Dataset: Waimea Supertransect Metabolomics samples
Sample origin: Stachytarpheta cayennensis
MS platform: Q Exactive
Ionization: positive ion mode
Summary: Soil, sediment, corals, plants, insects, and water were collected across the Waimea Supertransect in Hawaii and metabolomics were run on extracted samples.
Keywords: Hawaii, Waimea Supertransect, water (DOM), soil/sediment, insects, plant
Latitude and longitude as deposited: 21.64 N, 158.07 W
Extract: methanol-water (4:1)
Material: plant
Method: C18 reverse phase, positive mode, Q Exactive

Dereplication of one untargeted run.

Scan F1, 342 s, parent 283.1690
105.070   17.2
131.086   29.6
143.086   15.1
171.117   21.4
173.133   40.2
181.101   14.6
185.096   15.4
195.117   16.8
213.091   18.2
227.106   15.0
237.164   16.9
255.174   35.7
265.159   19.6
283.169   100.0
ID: The ion is C19H23O2+. (p = 0.99).
Peak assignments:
m/z 105.070 C8H9+
m/z 131.086 C10H11+
m/z 143.086 C11H11+
m/z 171.117 C13H15+
m/z 173.133 C13H17+
m/z 181.101 C14H13+
m/z 185.096 C13H13O+
m/z 195.117 C15H15+
m/z 213.091 C14H13O2+
m/z 227.106 C15H15O2+
m/z 237.164 C18H21+
m/z 255.174 C18H23O+
m/z 265.159 C19H21O+
m/z 283.169 C19H23O2+ (precursor)

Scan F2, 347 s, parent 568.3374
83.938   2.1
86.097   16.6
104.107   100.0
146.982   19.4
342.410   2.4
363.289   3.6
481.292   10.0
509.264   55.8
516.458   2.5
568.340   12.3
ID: C28H52NNaO7P+; most likely C28H52NO7P as [M+Na]+. No structure assigned. Class: Glycerophospholipids. (p = 0.93).
Peak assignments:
m/z 86.097 C5H12N+
m/z 104.107 C5H14NO+
m/z 146.982 C2H5NaO4P+
m/z 509.264 C25H43NaO7P+
m/z 568.340 C28H52NNaO7P+ (precursor)

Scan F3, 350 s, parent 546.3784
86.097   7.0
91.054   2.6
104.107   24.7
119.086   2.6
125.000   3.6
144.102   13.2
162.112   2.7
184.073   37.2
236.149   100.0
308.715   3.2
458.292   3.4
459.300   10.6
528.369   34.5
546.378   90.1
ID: Level 3: LDGTS 22:6 | C32H51NO6 | [M+H]+.
Peak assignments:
m/z 144.102 C7H14NO2+
m/z 236.149 C10H22NO5+
m/z 459.300 C27H41NO5+•
m/z 528.369 C32H50NO5+
m/z 546.378 C32H52NO6+ (precursor)

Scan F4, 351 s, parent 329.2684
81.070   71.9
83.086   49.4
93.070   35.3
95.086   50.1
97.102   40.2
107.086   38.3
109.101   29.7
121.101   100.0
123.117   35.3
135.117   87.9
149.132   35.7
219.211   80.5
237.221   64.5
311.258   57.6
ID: The ion is C19H37O4+. (p = 1.00).
Peak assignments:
m/z 81.070 C6H9+
m/z 83.086 C6H11+
m/z 93.070 C7H9+
m/z 95.086 C7H11+
m/z 97.102 C7H13+
m/z 107.086 C8H11+
m/z 109.101 C8H13+
m/z 121.101 C9H13+
m/z 123.117 C9H15+
m/z 135.117 C10H15+
m/z 149.132 C11H17+
m/z 219.211 C16H27+
m/z 237.221 C16H29O+
m/z 311.258 C19H35O3+

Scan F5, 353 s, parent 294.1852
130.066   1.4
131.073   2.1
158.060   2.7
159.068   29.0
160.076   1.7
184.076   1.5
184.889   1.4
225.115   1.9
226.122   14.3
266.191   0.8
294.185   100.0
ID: C20H24NO+; most likely C20H23NO as [M+H]+. No structure assigned. Class: Quinolines and derivatives. (p = 0.82).
Peak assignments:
m/z 130.066 C9H8N+
m/z 158.060 C10H8NO+
m/z 159.068 C10H9NO+•
m/z 160.076 C10H10NO+
m/z 184.076 C12H10NO+
m/z 226.122 C15H16NO+
m/z 294.185 C20H24NO+ (precursor)
Chance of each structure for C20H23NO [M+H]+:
(5-ethenyl-2-bicyclo[2.2.2]octanyl)-quinolin-4-ylmethanol, C=CC1CC2CCC1CC2C(O)c1ccnc2ccccc12: 0.30
none of these: 0.70

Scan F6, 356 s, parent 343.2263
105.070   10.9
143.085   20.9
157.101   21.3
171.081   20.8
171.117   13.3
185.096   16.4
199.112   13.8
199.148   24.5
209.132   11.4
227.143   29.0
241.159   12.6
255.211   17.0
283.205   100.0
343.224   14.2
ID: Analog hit: a known compound | CC(=O)OCC(=CC(=O)O)CCC1C(C=O)=CC(O)C2C(C)(C)CCCC12C | [M+H-2H2O]+ | delta -13.9793 | +H2 -O. Ion formula C22H31O3+. The scaffold is a hypothesis.
Peak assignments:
m/z 105.070 C8H9+
m/z 143.085 C11H11+
m/z 157.101 C12H13+
m/z 171.117 C13H15+
m/z 185.096 C13H13O+
m/z 199.112 C14H15O+
m/z 199.148 C15H19+
m/z 209.132 C16H17+
m/z 227.143 C16H19O+
m/z 241.159 C17H21O+
m/z 255.211 C19H27+
m/z 283.205 C20H27O+
m/z 343.224 C22H31O3+ (precursor)

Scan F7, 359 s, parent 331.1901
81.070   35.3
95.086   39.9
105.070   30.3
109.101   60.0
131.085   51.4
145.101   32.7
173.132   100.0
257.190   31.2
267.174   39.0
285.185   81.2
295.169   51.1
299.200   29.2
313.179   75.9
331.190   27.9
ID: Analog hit: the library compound | CC1(C(=O)O)CCCC2(C)C1CCC13CC(CCC21)C1(CO)OC31 | [M+H-H2O]+ | delta +13.9793 | +O -H2. Ion formula C20H27O4+. The link is tentative.
Peak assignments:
m/z 81.070 C6H9+
m/z 95.086 C7H11+
m/z 105.070 C8H9+
m/z 109.101 C8H13+
m/z 131.085 C10H11+
m/z 145.101 C11H13+
m/z 173.132 C13H17+
m/z 257.190 C18H25O+
m/z 267.174 C19H23O+
m/z 285.185 C19H25O2+
m/z 295.169 C20H23O2+
m/z 313.179 C20H25O3+
m/z 331.190 C20H27O4+ (precursor)

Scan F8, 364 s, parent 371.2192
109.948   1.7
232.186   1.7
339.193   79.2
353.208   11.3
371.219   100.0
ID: The ion is C21H32NaO4+. (p = 0.91).
Peak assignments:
m/z 339.193 C20H28NaO3+
m/z 353.208 C21H30NaO3+
m/z 371.219 C21H32NaO4+ (precursor)

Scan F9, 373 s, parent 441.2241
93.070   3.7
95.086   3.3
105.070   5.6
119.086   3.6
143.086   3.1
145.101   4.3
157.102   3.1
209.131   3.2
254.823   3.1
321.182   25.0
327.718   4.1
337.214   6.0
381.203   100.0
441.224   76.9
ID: C24H34NaO6+; most likely C24H34O6 as [M+Na]+. No structure assigned. (p = 0.96).
Peak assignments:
m/z 105.070 C8H9+
m/z 145.101 C11H13+
m/z 337.214 C21H30NaO2+
m/z 381.203 C22H30NaO4+
m/z 441.224 C24H34NaO6+ (precursor)
Chance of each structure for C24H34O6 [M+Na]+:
inflexarabdonin G, C=C1C(=O)C23CCC4C(C)(C)C(OC(C)=O)CC(O)C4(C)C2C(OC(C)=O)CC1C3: 0.06
Melissoidesin o, C=C1C(=O)C23CC1CC(O)C2C1(C)CCC(OC(C)=O)C(C)(C)C1C(OC(C)=O)C3: 0.05
C=C1C(=O)C23C(OC(C)=O)CC4C(C)(C)C(OC(C)=O)CCC4(C)C2CCC1C3O: 0.04
none of these: 0.85

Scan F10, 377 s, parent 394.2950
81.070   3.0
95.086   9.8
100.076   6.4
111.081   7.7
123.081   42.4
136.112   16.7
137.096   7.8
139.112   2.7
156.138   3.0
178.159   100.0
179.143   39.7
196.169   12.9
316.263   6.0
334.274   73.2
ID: The ion is C23H40NO4+. (p = 0.94).
Peak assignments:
m/z 95.086 C7H11+
m/z 100.076 C5H10NO+
m/z 111.081 C7H11O+
m/z 123.081 C8H11O+
m/z 136.112 C9H14N+
m/z 137.096 C9H13O+
m/z 178.159 C12H20N+
m/z 179.143 C12H19O+
m/z 196.169 C12H22NO+
m/z 316.263 C21H34NO+
m/z 334.274 C21H36NO2+

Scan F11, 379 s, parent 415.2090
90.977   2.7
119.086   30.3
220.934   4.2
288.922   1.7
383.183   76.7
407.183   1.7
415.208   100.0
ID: C22H32NaO6+; most likely C22H32O6 as [M+Na]+. No structure assigned. (p = 0.93).
Peak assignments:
m/z 119.086 C9H11+
m/z 383.183 C21H28NaO5+
m/z 415.208 C22H32NaO6+ (precursor)
Chance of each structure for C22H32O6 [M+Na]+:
COC1OC23CCC4(O)CC(=O)CCC14C2CCC1(C)C(C(=O)CO)CCC13: 0.08
COC(=O)C1=CCCC2(C)OC2CCC(C)=CC2(OC)OCC3(C)OC32CC1: 0.05
COC(=O)c1cc2c(c(O)c1O)C(C)CCC2C(C)CCCC(C)C(=O)OC (in silico): 0.03
none of these: 0.84

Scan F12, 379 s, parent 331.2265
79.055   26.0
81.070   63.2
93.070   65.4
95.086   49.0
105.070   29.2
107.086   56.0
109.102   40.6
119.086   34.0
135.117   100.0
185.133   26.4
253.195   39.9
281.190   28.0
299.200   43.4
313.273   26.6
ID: The ion is C21H31O3+. (p = 1.00).
Peak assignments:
m/z 79.055 C6H7+
m/z 81.070 C6H9+
m/z 93.070 C7H9+
m/z 95.086 C7H11+
m/z 105.070 C8H9+
m/z 107.086 C8H11+
m/z 109.102 C8H13+
m/z 119.086 C9H11+
m/z 135.117 C10H15+
m/z 185.133 C14H17+
m/z 253.195 C19H25+
m/z 281.190 C20H25O+
m/z 299.200 C20H27O2+
